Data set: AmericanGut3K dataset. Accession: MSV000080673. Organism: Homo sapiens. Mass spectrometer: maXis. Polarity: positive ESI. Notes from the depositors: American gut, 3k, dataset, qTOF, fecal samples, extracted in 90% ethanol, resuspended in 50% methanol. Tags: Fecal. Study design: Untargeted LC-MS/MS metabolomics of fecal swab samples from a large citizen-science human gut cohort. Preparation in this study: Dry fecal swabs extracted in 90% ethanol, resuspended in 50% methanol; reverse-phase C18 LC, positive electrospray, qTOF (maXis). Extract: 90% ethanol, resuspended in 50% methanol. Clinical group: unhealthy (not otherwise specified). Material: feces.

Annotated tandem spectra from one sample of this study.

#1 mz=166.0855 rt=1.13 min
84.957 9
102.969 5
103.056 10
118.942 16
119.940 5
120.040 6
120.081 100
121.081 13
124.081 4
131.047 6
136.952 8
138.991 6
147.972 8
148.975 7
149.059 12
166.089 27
Ion C9H12NO2+, likely [M+H]+ of C9H11NO2; structure open.
Ranked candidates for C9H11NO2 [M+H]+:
  Phenylalanine, NC(Cc1ccccc1)C(=O)O (21%)
  none of these (79%)
Annotated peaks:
  149.059 C9H9O2+ (loss of NH3)
  120.081 C8H10N+ (loss of CH2O2)

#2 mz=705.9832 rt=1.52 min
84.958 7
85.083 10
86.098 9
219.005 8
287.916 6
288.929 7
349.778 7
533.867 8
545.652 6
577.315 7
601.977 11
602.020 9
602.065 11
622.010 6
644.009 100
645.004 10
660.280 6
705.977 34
C19H22FKNO20S2+ fits the precursor and fragments; [M+K]+ of C19H22FNO20S2. Structure not assigned.
Annotated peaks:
  705.977 C19H22FKNO20S2+ precursor
  645.004 C18H21FKNO19S+•
  644.009 C19H22FKO19S+•
  602.065 C19H21FNO20+ (loss of HKS2)
  602.020 C17H22FKNO17S+ (loss of C2O3S)
  533.867 C10H6FKNO17S2+ (loss of C9H16O3)
  84.958 H2FS2+

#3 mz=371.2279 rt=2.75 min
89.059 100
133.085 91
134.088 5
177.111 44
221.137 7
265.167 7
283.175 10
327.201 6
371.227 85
The ion is C16H35O9+.
Annotated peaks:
  371.227 C16H35O9+ precursor
  327.201 C14H31O8+ (loss of C2H4O)
  283.175 C12H27O7+ (loss of C4H8O2)
  221.137 C10H21O5+ (loss of C6H14O4)
  133.085 C6H13O3+
  89.059 C4H9O2+

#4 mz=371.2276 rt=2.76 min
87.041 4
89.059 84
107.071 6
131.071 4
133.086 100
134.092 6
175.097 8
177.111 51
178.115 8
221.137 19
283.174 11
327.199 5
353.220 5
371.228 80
The ion is C16H35O9+. Class: Organooxygen compounds.
Annotated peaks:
  371.228 C16H35O9+ precursor
  327.199 C14H31O8+ (loss of C2H4O)
  283.174 C12H27O7+ (loss of C4H8O2)
  221.137 C10H21O5+ (loss of C6H14O4)
  175.097 C8H15O4+ (loss of C8H20O5)
  133.086 C6H13O3+
  131.071 C6H11O3+
  107.071 C4H11O3+
  89.059 C4H9O2+

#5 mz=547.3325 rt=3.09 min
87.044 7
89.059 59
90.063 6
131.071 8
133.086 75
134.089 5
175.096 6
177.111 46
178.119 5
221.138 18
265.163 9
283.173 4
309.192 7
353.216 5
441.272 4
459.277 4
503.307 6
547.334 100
The ion is C24H51O13+.
Annotated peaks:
  547.334 C24H51O13+ precursor
  503.307 C22H47O12+ (loss of C2H4O)
  459.277 C20H43O11+ (loss of C4H8O2)
  353.216 C16H33O8+ (loss of C8H18O5)
  309.192 C14H29O7+
  283.173 C12H27O7+
  265.163 C12H25O6+
  221.138 C10H21O5+
  175.096 C8H15O4+
  133.086 C6H13O3+
  131.071 C6H11O3+
  89.059 C4H9O2+
  87.044 C4H7O2+

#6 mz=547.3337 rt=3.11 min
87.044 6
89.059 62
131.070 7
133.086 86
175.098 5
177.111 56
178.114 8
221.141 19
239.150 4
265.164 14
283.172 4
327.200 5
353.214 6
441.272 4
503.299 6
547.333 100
The ion is C24H51O13+. Class: Organooxygen compounds.
Annotated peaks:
  547.333 C24H51O13+ precursor
  353.214 C16H33O8+ (loss of C8H18O5)
  327.200 C14H31O8+
  265.164 C12H25O6+
  133.086 C6H13O3+
  131.070 C6H11O3+
  89.059 C4H9O2+
  87.044 C4H7O2+

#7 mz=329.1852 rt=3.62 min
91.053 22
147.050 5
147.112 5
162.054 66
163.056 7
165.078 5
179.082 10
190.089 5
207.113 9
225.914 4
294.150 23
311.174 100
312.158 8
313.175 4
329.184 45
[M+H]+ of C19H24N2O3: labetalol, CC(CCc1ccccc1)NCC(O)c1ccc(O)c(C(N)=O)c1.
Ranked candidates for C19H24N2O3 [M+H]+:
  labetalol, CC(CCc1ccccc1)NCC(O)c1ccc(O)c(C(N)=O)c1 (95%)
  none of these (5%)
Annotated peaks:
  329.184 C19H25N2O3+ precursor
  312.158 C19H22NO3+ (loss of NH3)
  311.174 C19H23N2O2+ (loss of H2O)
  294.150 C19H20NO2+ (loss of H2O + NH3)
  207.113 C11H15N2O2+ (loss of C8H10O)
  179.082 C9H11N2O2+ (loss of C10H14O)
  147.112 C6H15N2O2+ (loss of C13H10O)

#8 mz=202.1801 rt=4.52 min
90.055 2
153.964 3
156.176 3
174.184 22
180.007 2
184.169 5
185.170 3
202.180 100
Ion C11H24NO2+, likely [M+H]+ of C11H23NO2; structure open.
Ranked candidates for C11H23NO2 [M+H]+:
  CCCCCCCCN(C=O)CCO (in silico) (18%)
  none of these (82%)
Annotated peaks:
  202.180 C11H24NO2+ precursor
  184.169 C11H22NO+ (loss of H2O)
  174.184 C10H24NO+ (loss of CO)
  90.055 C3H8NO2+ (loss of C8H16)

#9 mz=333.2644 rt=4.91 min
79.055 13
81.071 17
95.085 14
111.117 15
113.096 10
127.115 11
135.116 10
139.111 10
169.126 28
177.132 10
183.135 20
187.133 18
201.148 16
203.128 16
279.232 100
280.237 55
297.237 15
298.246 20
Ion C18H37O5+, likely [M+H]+ of C18H36O5; structure open. Class: Fatty Acyls.
Ranked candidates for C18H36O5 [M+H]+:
  10,11,12-trihydroxyoctadecanoic acid, CCCCCCC(O)C(O)C(O)CCCCCCCCC(=O)O (9%)
  9,11,12-trihydroxyoctadecanoic acid, CCCCCCC(O)C(O)CC(O)CCCCCCCC(=O)O (4%)
  9,10,12-trihydroxyoctadecanoic acid, CCCCCCC(O)CC(O)C(O)CCCCCCCC(=O)O (4%)
  Isophloionolic acid, O=C(O)CCCCCCCC(O)C(O)CCCCCCCCO (3%)
  none of these (80%)
Annotated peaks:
  279.232 C18H31O2+ (loss of 3 H2O)
  203.128 C10H19O4+ (loss of C8H18O)
  201.148 C11H21O3+ (loss of C7H16O2)
  187.133 C10H19O3+ (loss of C8H18O2)
  139.111 C9H15O+ (loss of C9H22O4)
  135.116 C10H15+ (loss of C8H22O5)
  113.096 C7H13O+
  111.117 C8H15+
  95.085 C7H11+
  81.071 C6H9+
  79.055 C6H7+

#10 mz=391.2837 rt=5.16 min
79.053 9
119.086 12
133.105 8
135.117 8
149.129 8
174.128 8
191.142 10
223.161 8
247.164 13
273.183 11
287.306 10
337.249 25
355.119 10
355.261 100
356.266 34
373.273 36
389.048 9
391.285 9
The ion is C24H39O4+. Class: Steroids and steroid derivatives.
Annotated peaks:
  391.285 C24H39O4+ precursor
  373.273 C24H37O3+ (loss of H2O)
  355.261 C24H35O2+ (loss of 2 H2O)
  273.183 C18H25O2+ (loss of C6H14O2)
  191.142 C13H19O+
  135.117 C10H15+
  119.086 C9H11+
  79.053 C6H7+

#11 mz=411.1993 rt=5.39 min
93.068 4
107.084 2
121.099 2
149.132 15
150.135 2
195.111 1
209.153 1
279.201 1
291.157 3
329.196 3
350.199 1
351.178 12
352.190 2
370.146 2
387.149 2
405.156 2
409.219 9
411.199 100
Ion C19H32NaO8+, likely [M+Na]+ of C19H32O8; structure open. Class: Carboxylic acids and derivatives.
Annotated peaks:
  411.199 C19H32NaO8+ precursor
  352.190 C19H28O6+•
  351.178 C17H28NaO6+ (loss of C2H4O2)
  329.196 C17H29O6+ (loss of C2H3NaO2)
  209.153 C13H21O2+
  149.132 C11H17+

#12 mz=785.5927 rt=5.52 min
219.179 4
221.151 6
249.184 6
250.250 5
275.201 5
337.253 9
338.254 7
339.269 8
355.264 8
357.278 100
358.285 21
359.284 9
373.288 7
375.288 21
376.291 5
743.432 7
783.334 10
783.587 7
The ion is C48H81O8+. Class: Steroids and steroid derivatives.
Annotated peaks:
  375.288 C24H39O3+
  373.288 C28H37+
  358.285 C24H38O2+•
  357.278 C24H37O2+
  355.264 C24H35O2+
  339.269 C24H35O+
  337.253 C24H33O+
  275.201 C18H27O2+
  249.184 C16H25O2+

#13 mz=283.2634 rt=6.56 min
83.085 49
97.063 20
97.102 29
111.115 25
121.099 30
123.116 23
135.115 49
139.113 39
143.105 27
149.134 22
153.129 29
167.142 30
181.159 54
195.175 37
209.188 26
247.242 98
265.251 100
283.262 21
The ion is C18H35O2+.
Annotated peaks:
  283.262 C18H35O2+ precursor
  265.251 C18H33O+ (loss of H2O)
  247.242 C18H31+ (loss of 2 H2O)
  195.175 C13H23O+ (loss of C5H12O)
  181.159 C12H21O+ (loss of C6H14O)
  167.142 C11H19O+ (loss of C7H16O)
  143.105 C8H15O2+ (loss of C10H20)
  123.116 C9H15+ (loss of C9H20O2)
  97.102 C7H13+ (loss of C11H22O2)
  83.085 C6H11+

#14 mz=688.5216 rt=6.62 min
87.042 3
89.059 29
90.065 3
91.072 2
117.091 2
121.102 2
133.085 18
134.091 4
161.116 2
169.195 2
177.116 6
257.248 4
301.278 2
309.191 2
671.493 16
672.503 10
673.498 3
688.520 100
The ion is C34H74NO12+. Class: Organooxygen compounds.
Annotated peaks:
  688.520 C34H74NO12+ precursor
  671.493 C34H71O12+ (loss of NH3)
  309.191 C14H29O7+
  257.248 C16H33O2+
  169.195 C12H25+
  161.116 C8H17O3+
  133.085 C6H13O3+
  121.102 C9H13+
  117.091 C6H13O2+
  89.059 C4H9O2+

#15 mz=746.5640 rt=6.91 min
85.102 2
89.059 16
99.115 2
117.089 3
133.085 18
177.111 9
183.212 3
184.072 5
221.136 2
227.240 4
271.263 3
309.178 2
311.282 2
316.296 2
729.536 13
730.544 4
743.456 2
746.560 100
Ion C37H80NO13+, likely [M+NH4]+ of C37H76O13; structure open. Class: Organooxygen compounds.
Ranked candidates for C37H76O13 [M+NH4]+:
  CCCCCCCCCCCCCOCCOCCOCCOCCOCCOCCOCCOCCOCCOCCOCCOCCO (34%)
  CC(C)CCCCCCCCCCOCCOCCOCCOCCOCCOCCOCCOCCOCCOCCOCCOCCO (6%)
  none of these (60%)
Annotated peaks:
  746.560 C37H80NO13+ precursor
  729.536 C37H77O13+ (loss of NH3)
  271.263 C17H35O2+
  184.072 C9H12O4+•
  133.085 C6H13O3+
  89.059 C4H9O2+
  85.102 C6H13+

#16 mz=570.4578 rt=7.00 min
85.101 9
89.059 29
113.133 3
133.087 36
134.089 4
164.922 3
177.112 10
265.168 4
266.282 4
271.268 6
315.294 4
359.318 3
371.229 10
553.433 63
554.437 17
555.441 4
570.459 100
Ion C29H64NO9+, likely [M+NH4]+ of C29H60O9; structure open.
Ranked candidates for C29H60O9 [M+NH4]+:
  CCCCCCCCCCCCCOCCOCCOCCOCCOCCOCCOCCOCCO (33%)
  CC(C)CCCCCCCCCCOCCOCCOCCOCCOCCOCCOCCOCCO (7%)
  none of these (60%)
Annotated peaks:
  570.459 C29H64NO9+ precursor
  553.433 C29H61O9+ (loss of NH3)
  371.229 C16H35O9+ (loss of C13H29N)
  133.087 C6H13O3+
  113.133 C8H17+
  89.059 C4H9O2+
  85.101 C6H13+

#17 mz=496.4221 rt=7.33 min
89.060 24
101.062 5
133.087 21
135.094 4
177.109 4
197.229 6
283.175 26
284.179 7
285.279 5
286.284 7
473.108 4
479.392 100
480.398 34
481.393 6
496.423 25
The ion is C26H58NO7+.
Annotated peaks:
  496.423 C26H58NO7+ precursor
  479.392 C26H55O7+ (loss of NH3)
  283.175 C12H27O7+

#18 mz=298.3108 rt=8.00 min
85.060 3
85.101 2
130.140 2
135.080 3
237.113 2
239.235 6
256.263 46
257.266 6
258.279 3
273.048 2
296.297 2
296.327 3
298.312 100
Ion C19H40NO+, likely [M+H]+ of C19H39NO; structure open.
Ranked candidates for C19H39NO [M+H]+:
  Hexadecanoic acid propylamide, CCCCCCCCCCCCCCCC(=O)NCCC (14%)
  Palmitoylisopropylamide, CCCCCCCCCCCCCCCC(=O)NC(C)C (5%)
  none of these (81%)
Annotated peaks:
  298.312 C19H40NO+ precursor
  258.279 C16H36NO+ (loss of C3H4)
  256.263 C16H34NO+ (loss of C3H6)
  239.235 C16H31O+ (loss of C3H9N)
  85.101 C6H13+

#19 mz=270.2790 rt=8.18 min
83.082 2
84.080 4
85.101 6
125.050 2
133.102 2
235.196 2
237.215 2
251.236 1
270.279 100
The ion is C17H36NO+.
Ranked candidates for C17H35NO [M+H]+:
  N-heptadecylidenehydroxylamine, CCCCCCCCCCCCCCCCC=NO (6%)
  3-methoxy-1-(3-propylnonyl)pyrrolidine, CCCCCCC(CCC)CCN1CCC(OC)C1 (5%)
  3-[4-(2-ethyl-3-methylhexyl)piperidin-1-yl]propan-1-ol, CCCC(C)C(CC)CC1CCN(CCCO)CC1 (4%)
  none of these (85%)
Annotated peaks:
  270.279 C17H36NO+ precursor
  85.101 C6H13+ (loss of C11H23NO)
  84.080 C5H10N+ (loss of C12H26O)

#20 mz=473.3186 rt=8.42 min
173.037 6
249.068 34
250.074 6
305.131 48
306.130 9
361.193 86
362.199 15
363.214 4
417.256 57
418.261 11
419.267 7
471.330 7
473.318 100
Ion C29H46O3P+, likely [M+H]+ of C29H45O3P; structure open. Class: Benzene and substituted derivatives.
Ranked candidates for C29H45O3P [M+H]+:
  CC(C)(C)c1ccc(OP(C)(=O)Oc2ccc(C(C)(C)C)cc2C(C)(C)C)c(C(C)(C)C)c1 (25%)
  bis(2,4-ditert-butylphenyl) methyl phosphite, COP(Oc1ccc(C(C)(C)C)cc1C(C)(C)C)Oc1ccc(C(C)(C)C)cc1C(C)(C)C (14%)
  Cc1cc(C(C)(C)C)c(OP(O)Oc2ccc(C(C)(C)C)cc2C(C)(C)C)c(C(C)(C)C)c1 (11%)
  none of these (50%)
Annotated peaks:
  473.318 C29H46O3P+ precursor
  417.256 C25H38O3P+ (loss of C4H8)
  361.193 C21H30O3P+ (loss of C8H16)
  305.131 C17H22O3P+ (loss of C12H24)
  173.037 C7H10O3P+

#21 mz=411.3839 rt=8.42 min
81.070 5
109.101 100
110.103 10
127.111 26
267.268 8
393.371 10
The ion is C26H51O3+. Class: Fatty Acyls.
Annotated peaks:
  393.371 C26H49O2+ (loss of H2O)
  267.268 C18H35O+ (loss of C8H16O2)
  127.111 C8H15O+
  109.101 C8H13+
  81.070 C6H9+

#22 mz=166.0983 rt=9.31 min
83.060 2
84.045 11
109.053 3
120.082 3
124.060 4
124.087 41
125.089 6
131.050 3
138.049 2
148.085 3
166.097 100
Ion C8H12N3O+, likely [M+H]+ of C8H11N3O; structure open. Class: Organonitrogen compounds.
Ranked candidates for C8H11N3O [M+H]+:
  N-(4,6-dimethylpyrimidin-2-yl)acetamide, CC(=O)Nc1nc(C)cc(C)n1 (5%)
  N-(2,5-dimethylpyrimidin-4-yl)acetamide, CC(=O)Nc1nc(C)ncc1C (in silico) (5%)
  none of these (90%)
Annotated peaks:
  166.097 C8H12N3O+ precursor
  124.087 C6H10N3+ (loss of C2H2O)
  84.045 C4H6NO+ (loss of C4H6N2)
  83.060 C4H7N2+ (loss of C4H5NO)

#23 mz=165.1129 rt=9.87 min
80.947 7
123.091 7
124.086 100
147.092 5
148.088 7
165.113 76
The ion is C8H13N4+.
Annotated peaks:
  165.113 C8H13N4+ precursor
  124.086 C6H10N3+ (loss of C2H3N)
  123.091 C7H11N2+ (loss of CH2N2)
